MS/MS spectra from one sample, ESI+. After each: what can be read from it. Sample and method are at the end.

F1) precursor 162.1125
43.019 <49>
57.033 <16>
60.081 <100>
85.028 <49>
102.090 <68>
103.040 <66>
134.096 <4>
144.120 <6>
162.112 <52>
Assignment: Composition C7H16NO3+; not identified further. Retention 28.2 min.
Annotated peaks: 162.112 C7H16NO3+ precursor | 103.040 C4H7O3+ (C3H9N lost) | 102.090 C5H12NO+ (C2H4O2 lost) | 85.028 C4H5O2+ (C3H11NO lost) | 60.081 C3H10N+ (C4H6O3 lost) | 57.033 C3H5O+ (C4H11NO2 lost) | 43.019 C2H3O+ (C5H13NO2 lost)

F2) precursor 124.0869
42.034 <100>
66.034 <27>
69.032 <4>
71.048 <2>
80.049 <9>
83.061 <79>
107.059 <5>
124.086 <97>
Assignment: Composition C6H10N3+; not identified further. Retention 28.0 min.
Annotated peaks: 124.086 C6H10N3+ precursor | 83.061 C4H7N2+ (C2H3N lost) | 80.049 C5H6N+ (CH4N2 lost) | 66.034 C4H4N+ (C2H6N2 lost) | 42.034 C2H4N+ (C4H6N2 lost)

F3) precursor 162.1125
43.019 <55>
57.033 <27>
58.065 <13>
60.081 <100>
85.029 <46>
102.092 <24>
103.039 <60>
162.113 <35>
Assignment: Composition C7H16NO3+; not identified further. Retention 27.6 min.
Annotated peaks: 162.113 C7H16NO3+ precursor | 103.039 C4H7O3+ (C3H9N lost) | 102.092 C5H12NO+ (C2H4O2 lost) | 85.029 C4H5O2+ (C3H11NO lost) | 60.081 C3H10N+ (C4H6O3 lost) | 58.065 C3H8N+ (C4H8O3 lost) | 57.033 C3H5O+ (C4H11NO2 lost) | 43.019 C2H3O+ (C5H13NO2 lost)

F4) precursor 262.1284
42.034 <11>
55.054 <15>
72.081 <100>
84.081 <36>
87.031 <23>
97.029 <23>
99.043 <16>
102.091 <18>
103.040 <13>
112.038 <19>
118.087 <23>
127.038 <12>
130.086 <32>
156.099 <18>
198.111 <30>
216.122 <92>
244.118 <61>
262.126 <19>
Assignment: Composition C11H20NO6+; not identified further. Retention 27.8 min.
Annotated peaks: 262.126 C11H20NO6+ precursor | 244.118 C11H18NO5+ (H2O lost) | 216.122 C10H18NO4+ (CH2O2 lost) | 130.086 C6H12NO2+ (C5H8O4 lost) | 127.038 C6H7O3+ (C5H13NO3 lost) | 118.087 C5H12NO2+ (C6H8O4 lost) | 103.040 C4H7O3+ (C7H13NO3 lost) | 102.091 C5H12NO+ (C6H8O5 lost) | 97.029 C5H5O2+ (C6H15NO4 lost) | 84.081 C5H10N+ (C6H10O6 lost) | 72.081 C4H10N+ (C7H10O6 lost) | 55.054 C4H7+ | 42.034 C2H4N+

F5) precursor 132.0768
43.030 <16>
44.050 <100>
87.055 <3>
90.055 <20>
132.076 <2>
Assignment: Best structure, with high confidence: Creatine, CN(CC(=O)O)C(=N)N (C4H9N3O2, [M+H]+). Class: Carboxylic acids and derivatives. Retention 28.2 min.
Structure candidates for C4H9N3O2 [M+H]+, most likely first: Creatine, CN(CC(=O)O)C(=N)N 91% | other 9%
Annotated peaks: 132.076 C4H10N3O2+ precursor | 90.055 C3H8NO2+ (CH2N2 lost) | 44.050 C2H6N+ (C2H4N2O2 lost)

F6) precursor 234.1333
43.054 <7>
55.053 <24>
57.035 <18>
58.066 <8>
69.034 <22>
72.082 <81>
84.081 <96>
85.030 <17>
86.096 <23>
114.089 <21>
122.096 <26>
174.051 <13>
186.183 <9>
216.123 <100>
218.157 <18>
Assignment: Composition C10H20NO5+; not identified further. Retention 29.0 min.
Annotated peaks: 216.123 C10H18NO4+ (H2O lost) | 122.096 C8H12N+ (C2H8O5 lost) | 86.096 C5H12N+ (C5H8O5 lost) | 84.081 C5H10N+ (C5H10O5 lost) | 69.034 C4H5O+ (C6H15NO4 lost) | 58.066 C3H8N+ (C7H12O5 lost) | 43.054 C3H7+ (C7H13NO5 lost)

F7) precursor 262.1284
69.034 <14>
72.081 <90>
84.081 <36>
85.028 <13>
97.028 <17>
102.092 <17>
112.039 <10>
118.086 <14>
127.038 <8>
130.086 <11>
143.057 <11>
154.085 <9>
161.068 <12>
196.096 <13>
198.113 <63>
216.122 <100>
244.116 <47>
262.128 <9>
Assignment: Composition C11H20NO6+; not identified further. Class: Carboxylic acids and derivatives. Retention 28.8 min.
Annotated peaks: 262.128 C11H20NO6+ precursor | 244.116 C11H18NO5+ (H2O lost) | 216.122 C10H18NO4+ (CH2O2 lost) | 198.113 C10H16NO3+ (CH2O2 + H2O lost) | 196.096 C10H14NO3+ (CH6O3 lost) | 130.086 C6H12NO2+ (C5H8O4 lost) | 118.086 C5H12NO2+ (C6H8O4 lost) | 112.039 C5H6NO2+ (C6H14O4 lost) | 102.092 C5H12NO+ (C6H8O5 lost) | 97.028 C5H5O2+ (C6H15NO4 lost) | 85.028 C4H5O2+ (C7H15NO4 lost) | 84.081 C5H10N+ (C6H10O6 lost) | 72.081 C4H10N+ (C7H10O6 lost) | 69.034 C4H5O+ (C7H15NO5 lost)

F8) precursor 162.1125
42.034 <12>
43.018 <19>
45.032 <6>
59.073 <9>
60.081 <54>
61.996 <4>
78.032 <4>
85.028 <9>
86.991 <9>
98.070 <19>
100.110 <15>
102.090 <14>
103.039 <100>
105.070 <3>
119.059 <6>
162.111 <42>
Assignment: Composition C7H16NO3+; not identified further. Class: Organonitrogen compounds. Retention 29.4 min.
Annotated peaks: 162.111 C7H16NO3+ precursor | 103.039 C4H7O3+ (C3H9N lost) | 85.028 C4H5O2+ (C3H11NO lost) | 60.081 C3H10N+ (C4H6O3 lost) | 43.018 C2H3O+ (C5H13NO2 lost) | 42.034 C2H4N+ (C5H12O3 lost)

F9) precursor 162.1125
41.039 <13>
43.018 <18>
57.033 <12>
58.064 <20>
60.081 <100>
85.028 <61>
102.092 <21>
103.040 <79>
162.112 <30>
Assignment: Composition C7H16NO3+; not identified further. Class: Organonitrogen compounds. Retention 27.6 min.
Annotated peaks: 162.112 C7H16NO3+ precursor | 103.040 C4H7O3+ (C3H9N lost) | 102.092 C5H12NO+ (C2H4O2 lost) | 85.028 C4H5O2+ (C3H11NO lost) | 60.081 C3H10N+ (C4H6O3 lost) | 58.064 C3H8N+ (C4H8O3 lost) | 57.033 C3H5O+ (C4H11NO2 lost) | 43.018 C2H3O+ (C5H13NO2 lost) | 41.039 C3H5+ (C4H11NO3 lost)

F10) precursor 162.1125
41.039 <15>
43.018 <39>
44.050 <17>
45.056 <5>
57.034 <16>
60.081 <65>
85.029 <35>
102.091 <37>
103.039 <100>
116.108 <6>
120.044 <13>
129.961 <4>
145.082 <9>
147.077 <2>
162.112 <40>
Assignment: Composition C7H16NO3+; not identified further. Retention 28.2 min.
Annotated peaks: 162.112 C7H16NO3+ precursor | 116.108 C6H14NO+ (CH2O2 lost) | 103.039 C4H7O3+ (C3H9N lost) | 102.091 C5H12NO+ (C2H4O2 lost) | 85.029 C4H5O2+ (C3H11NO lost) | 60.081 C3H10N+ (C4H6O3 lost) | 57.034 C3H5O+ (C4H11NO2 lost) | 44.050 C2H6N+ (C5H10O3 lost) | 43.018 C2H3O+ (C5H13NO2 lost) | 41.039 C3H5+ (C4H11NO3 lost)

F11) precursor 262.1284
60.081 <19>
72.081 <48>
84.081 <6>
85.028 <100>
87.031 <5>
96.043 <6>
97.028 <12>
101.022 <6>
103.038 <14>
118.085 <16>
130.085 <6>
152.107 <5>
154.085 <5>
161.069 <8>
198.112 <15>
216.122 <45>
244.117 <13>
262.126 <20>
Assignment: acylcarnitine; CAR 4:1;O2; C11H19NO6; [M+H]+. Retention 29.4 min.
Annotated peaks: 262.126 C11H20NO6+ precursor | 244.117 C11H18NO5+ (H2O lost) | 216.122 C10H18NO4+ (CH2O2 lost) | 198.112 C10H16NO3+ (CH2O2 + H2O lost) | 152.107 C9H14NO+ (C2H6O5 lost) | 130.085 C6H12NO2+ (C5H8O4 lost) | 118.085 C5H12NO2+ (C6H8O4 lost) | 103.038 C4H7O3+ (C7H13NO3 lost) | 101.022 C4H5O3+ (C7H15NO3 lost) | 97.028 C5H5O2+ (C6H15NO4 lost) | 85.028 C4H5O2+ (C7H15NO4 lost) | 84.081 C5H10N+ (C6H10O6 lost) | 72.081 C4H10N+ (C7H10O6 lost) | 60.081 C3H10N+

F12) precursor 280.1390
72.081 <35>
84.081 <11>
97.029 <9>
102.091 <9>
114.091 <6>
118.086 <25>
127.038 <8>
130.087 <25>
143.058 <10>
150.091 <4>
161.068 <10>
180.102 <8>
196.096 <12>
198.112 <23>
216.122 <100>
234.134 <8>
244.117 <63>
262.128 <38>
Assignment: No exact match. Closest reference: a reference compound, CC(C)(C)C(N)C(=O)OCC(=O)C(O)C(O)C(O)CO ([M+H]+ 294.1547), shifted by -14.0157 (-CH2). Formula C11H21NO7, [M+H]+. Likely change: one CH2 fewer (demethylated form or lower homolog). The link is tentative. Retention 28.9 min.
Annotated peaks: 262.128 C11H20NO6+ (H2O lost) | 244.117 C11H18NO5+ (2 H2O lost) | 234.134 C10H20NO5+ (CH2O2 lost) | 216.122 C10H18NO4+ (CH2O2 + H2O lost) | 198.112 C10H16NO3+ (CH6O4 lost) | 196.096 C10H14NO3+ (CH8O4 lost) | 150.091 C9H12NO+ (C2H10O6 lost) | 130.087 C6H12NO2+ (C5H10O5 lost) | 118.086 C5H12NO2+ (C6H10O5 lost) | 114.091 C6H12NO+ (C5H10O6 lost) | 102.091 C5H12NO+ (C6H10O6 lost) | 97.029 C5H5O2+ (C6H17NO5 lost) | 84.081 C5H10N+ (C6H12O7 lost) | 72.081 C4H10N+

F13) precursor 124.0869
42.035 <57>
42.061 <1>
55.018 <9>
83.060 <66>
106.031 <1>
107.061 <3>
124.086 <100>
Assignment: Composition C6H10N3+; not identified further. Retention 29.1 min.
Annotated peaks: 124.086 C6H10N3+ precursor | 83.060 C4H7N2+ (C2H3N lost) | 42.035 C2H4N+ (C4H6N2 lost)

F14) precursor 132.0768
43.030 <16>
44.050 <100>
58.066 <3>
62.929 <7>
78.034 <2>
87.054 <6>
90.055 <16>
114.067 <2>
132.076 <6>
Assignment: Best structure, with high confidence: Creatine, CN(CC(=O)O)C(=N)N (C4H9N3O2, [M+H]+). Retention 28.8 min.
Structure candidates for C4H9N3O2 [M+H]+, most likely first: Creatine, CN(CC(=O)O)C(=N)N 90% | other 10%
Annotated peaks: 132.076 C4H10N3O2+ precursor | 90.055 C3H8NO2+ (CH2N2 lost) | 44.050 C2H6N+ (C2H4N2O2 lost)

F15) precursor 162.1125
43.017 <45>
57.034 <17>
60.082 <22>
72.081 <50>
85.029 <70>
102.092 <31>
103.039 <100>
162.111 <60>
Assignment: [M]+ of Carnitine (C7H16NO3); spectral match. C[N+](C)(C)CC(O)CC(=O)O. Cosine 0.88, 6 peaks. Retention 29.6 min.
Annotated peaks: 162.111 C7H16NO3+ precursor | 103.039 C4H7O3+ from *CC(O)CC(=O)O | 102.092 C5H12NO+ (C2H4O2 lost) | 85.029 C4H5O2+ acylcarnitine marker | 60.082 C3H10N+ protonated trimethylamine | 57.034 C3H5O+ (C4H11NO2 lost) | 43.017 C2H3O+ (C5H13NO2 lost)

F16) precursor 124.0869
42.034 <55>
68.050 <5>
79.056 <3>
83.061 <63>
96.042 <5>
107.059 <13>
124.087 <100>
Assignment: Composition C6H10N3+; not identified further. Retention 28.5 min.
Annotated peaks: 124.087 C6H10N3+ precursor | 107.059 C6H7N2+ (NH3 lost) | 83.061 C4H7N2+ (C2H3N lost) | 68.050 C4H6N+ (C2H4N2 lost) | 42.034 C2H4N+ (C4H6N2 lost)

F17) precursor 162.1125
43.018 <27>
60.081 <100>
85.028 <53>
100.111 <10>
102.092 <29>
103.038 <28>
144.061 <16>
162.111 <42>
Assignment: Composition C7H16NO3+; not identified further. Class: Organonitrogen compounds. Retention 28.8 min.
Annotated peaks: 162.111 C7H16NO3+ precursor | 103.038 C4H7O3+ (C3H9N lost) | 102.092 C5H12NO+ (C2H4O2 lost) | 85.028 C4H5O2+ (C3H11NO lost) | 60.081 C3H10N+ (C4H6O3 lost) | 43.018 C2H3O+ (C5H13NO2 lost)

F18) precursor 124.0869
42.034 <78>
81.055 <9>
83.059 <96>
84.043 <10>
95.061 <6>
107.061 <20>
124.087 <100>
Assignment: Composition C6H10N3+; not identified further. Retention 28.0 min.
Annotated peaks: 124.087 C6H10N3+ precursor | 107.061 C6H7N2+ (NH3 lost) | 95.061 C5H7N2+ (CH3N lost) | 83.059 C4H7N2+ (C2H3N lost) | 42.034 C2H4N+ (C4H6N2 lost)

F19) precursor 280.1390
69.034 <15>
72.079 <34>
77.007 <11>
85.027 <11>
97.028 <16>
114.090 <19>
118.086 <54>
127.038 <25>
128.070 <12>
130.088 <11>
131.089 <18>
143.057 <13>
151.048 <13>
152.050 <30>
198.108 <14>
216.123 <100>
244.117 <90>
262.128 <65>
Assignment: Likely formula C11H21NO7 ([M+H]+, ion C11H22NO7+). Retention 29.5 min.
Structure candidates for C11H21NO7 [M+H]+, most likely first: CC(C)C(NCC(=O)C(O)C(O)C(O)CO)C(=O)O 22% | N-(1-Deoxy-1-fructosyl)valine, CC(C)C(NCC1(O)OC(CO)C(O)C1O)C(=O)O 20% | N-(1-deoxy-fructopyranos-1-yl)-valine betaine, CC(C)C(NCC1(O)OCC(O)C(O)C1O)C(=O)O 19% | CC(C)C(NC(C=O)C(O)C(O)C(O)CO)C(=O)O 8% | other 31%
Annotated peaks: 262.128 C11H20NO6+ (H2O lost) | 244.117 C11H18NO5+ (2 H2O lost) | 216.123 C10H18NO4+ (CH2O2 + H2O lost) | 128.070 C6H10NO2+ (C5H12O5 lost) | 127.038 C6H7O3+ (C5H15NO4 lost) | 118.086 C5H12NO2+ (C6H10O5 lost) | 97.028 C5H5O2+ (C6H17NO5 lost) | 69.034 C4H5O+

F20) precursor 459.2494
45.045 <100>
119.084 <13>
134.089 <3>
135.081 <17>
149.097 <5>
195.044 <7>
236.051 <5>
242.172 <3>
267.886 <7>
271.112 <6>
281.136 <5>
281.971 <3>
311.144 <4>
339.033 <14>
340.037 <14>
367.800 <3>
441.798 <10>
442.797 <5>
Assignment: Unknown. Retention 29.6 min.

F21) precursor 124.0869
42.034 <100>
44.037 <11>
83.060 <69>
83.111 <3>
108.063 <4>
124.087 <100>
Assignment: Composition C6H10N3+; not identified further. Retention 27.5 min.
Annotated peaks: 124.087 C6H10N3+ precursor | 83.060 C4H7N2+ (C2H3N lost) | 42.034 C2H4N+ (C4H6N2 lost)

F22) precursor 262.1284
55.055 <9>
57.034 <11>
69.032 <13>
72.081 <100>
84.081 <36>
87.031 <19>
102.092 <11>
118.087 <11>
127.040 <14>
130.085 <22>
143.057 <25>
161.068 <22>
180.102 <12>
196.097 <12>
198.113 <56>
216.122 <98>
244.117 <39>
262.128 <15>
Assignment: Composition C11H20NO6+; not identified further. Retention 28.3 min.
Annotated peaks: 262.128 C11H20NO6+ precursor | 244.117 C11H18NO5+ (H2O lost) | 216.122 C10H18NO4+ (CH2O2 lost) | 198.113 C10H16NO3+ (CH2O2 + H2O lost) | 196.097 C10H14NO3+ (CH6O3 lost) | 180.102 C10H14NO2+ (CH6O4 lost) | 130.085 C6H12NO2+ (C5H8O4 lost) | 127.040 C6H7O3+ (C5H13NO3 lost) | 118.087 C5H12NO2+ (C6H8O4 lost) | 84.081 C5H10N+ (C6H10O6 lost) | 72.081 C4H10N+ (C7H10O6 lost) | 69.032 C4H5O+ (C7H15NO5 lost) | 57.034 C3H5O+ | 55.055 C4H7+

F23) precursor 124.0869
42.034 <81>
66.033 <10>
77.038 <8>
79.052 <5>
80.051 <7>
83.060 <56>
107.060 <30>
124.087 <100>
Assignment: Composition C6H10N3+; not identified further. Retention 28.6 min.
Annotated peaks: 124.087 C6H10N3+ precursor | 107.060 C6H7N2+ (NH3 lost) | 83.060 C4H7N2+ (C2H3N lost) | 42.034 C2H4N+ (C4H6N2 lost)

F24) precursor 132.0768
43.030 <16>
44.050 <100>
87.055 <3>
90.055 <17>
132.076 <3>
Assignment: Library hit: Creatine; C4H9N3O2; [M+H]+; O=C(O)CN(C)C(=N)N. Belongs to Organic acids and derivatives > Carboxylic acids and derivatives. Retention 27.7 min.
Annotated peaks: 132.076 C4H10N3O2+ precursor | 90.055 C3H8NO2+ (CH2N2 lost) | 87.055 C3H7N2O+ (CH3NO lost) | 44.050 C2H6N+ (C2H4N2O2 lost)

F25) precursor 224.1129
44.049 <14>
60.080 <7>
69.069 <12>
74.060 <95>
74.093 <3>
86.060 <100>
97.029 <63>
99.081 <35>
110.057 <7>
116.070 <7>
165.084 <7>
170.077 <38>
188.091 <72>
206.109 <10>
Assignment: Composition C8H18NO6+; not identified further. Retention 28.5 min.
Structure candidates for C8H17NO6 [M+H]+, most likely first: N-(1,3,4,5,6-pentahydroxyhexan-2-yl)acetamide, CC(=O)NC(CO)C(O)C(O)C(O)CO 11% | 2-aminoethyl beta-glucoside, NCCOC1OC(CO)C(O)C(O)C1O 8% | 3,4,5,6,7-pentahydroxy-1-(methylamino)heptan-2-one, CNCC(=O)C(O)C(O)C(O)C(O)CO 6% | OCCNCC1OC(O)(CO)C(O)C1O 4% | other 71%
Annotated peaks: 188.091 C8H14NO4+ (2 H2O lost) | 116.070 C5H10NO2+ (C3H8O4 lost) | 97.029 C5H5O2+ (C3H13NO4 lost) | 86.060 C4H8NO+ (C4H10O5 lost) | 74.060 C3H8NO+ (C5H10O5 lost) | 60.080 C3H10N+ (C5H8O6 lost) | 44.049 C2H6N+ (C6H12O6 lost)

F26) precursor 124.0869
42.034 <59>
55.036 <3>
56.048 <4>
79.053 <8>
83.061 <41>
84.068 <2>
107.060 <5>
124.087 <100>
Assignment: Composition C6H10N3+; not identified further. Retention 27.4 min.
Annotated peaks: 124.087 C6H10N3+ precursor | 107.060 C6H7N2+ (NH3 lost) | 83.061 C4H7N2+ (C2H3N lost) | 42.034 C2H4N+ (C4H6N2 lost)

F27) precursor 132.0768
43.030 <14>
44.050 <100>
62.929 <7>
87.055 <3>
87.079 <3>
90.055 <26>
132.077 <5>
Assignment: C4H9N3O2, seen as [M+H]+. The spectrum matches Creatine, CN(CC(=O)O)C(=N)N (MSI level 2). Compound class: Organic acids and derivatives / Carboxylic acids and derivatives. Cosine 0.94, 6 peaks. Retention 28.8 min.
Annotated peaks: 132.077 C4H10N3O2+ precursor | 90.055 C3H8NO2+ (CH2N2 lost) | 87.055 C3H7N2O+ (CH3NO lost) | 44.050 C2H6N+ (C2H4N2O2 lost)

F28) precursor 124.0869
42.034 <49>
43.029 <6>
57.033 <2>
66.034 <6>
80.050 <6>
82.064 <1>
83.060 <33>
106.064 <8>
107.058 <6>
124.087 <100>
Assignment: Composition C6H10N3+; not identified further. Retention 29.2 min.
Annotated peaks: 124.087 C6H10N3+ precursor | 83.060 C4H7N2+ (C2H3N lost) | 80.050 C5H6N+ (CH4N2 lost) | 66.034 C4H4N+ (C2H6N2 lost) | 42.034 C2H4N+ (C4H6N2 lost)

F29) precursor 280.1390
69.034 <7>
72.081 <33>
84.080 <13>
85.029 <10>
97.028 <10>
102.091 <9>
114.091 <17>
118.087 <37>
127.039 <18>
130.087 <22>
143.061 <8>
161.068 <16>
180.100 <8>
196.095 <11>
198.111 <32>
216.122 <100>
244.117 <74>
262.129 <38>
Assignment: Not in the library, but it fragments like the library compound (CC(C)(C)C(N)C(=O)OCC(=O)C(O)C(O)C(O)CO) offset by -14.0157 = -CH2. Ion C11H22NO7+, neutral C11H21NO7. The formula is firmer than the structure. Retention 28.3 min.
Annotated peaks: 262.129 C11H20NO6+ (H2O lost) | 244.117 C11H18NO5+ (2 H2O lost) | 216.122 C10H18NO4+ (CH2O2 + H2O lost) | 130.087 C6H12NO2+ (C5H10O5 lost) | 118.087 C5H12NO2+ (C6H10O5 lost) | 114.091 C6H12NO+ (C5H10O6 lost) | 102.091 C5H12NO+ (C6H10O6 lost) | 97.028 C5H5O2+ (C6H17NO5 lost) | 85.029 C4H5O2+ (C7H17NO5 lost) | 84.080 C5H10N+ (C6H12O7 lost) | 72.081 C4H10N+

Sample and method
Species: Homo sapiens
MS platform: 6545 Q-TOF LC/MS
Study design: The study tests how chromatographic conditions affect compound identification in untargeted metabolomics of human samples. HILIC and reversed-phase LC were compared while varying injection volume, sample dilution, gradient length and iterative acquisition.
Dose: 12 uL injection
Data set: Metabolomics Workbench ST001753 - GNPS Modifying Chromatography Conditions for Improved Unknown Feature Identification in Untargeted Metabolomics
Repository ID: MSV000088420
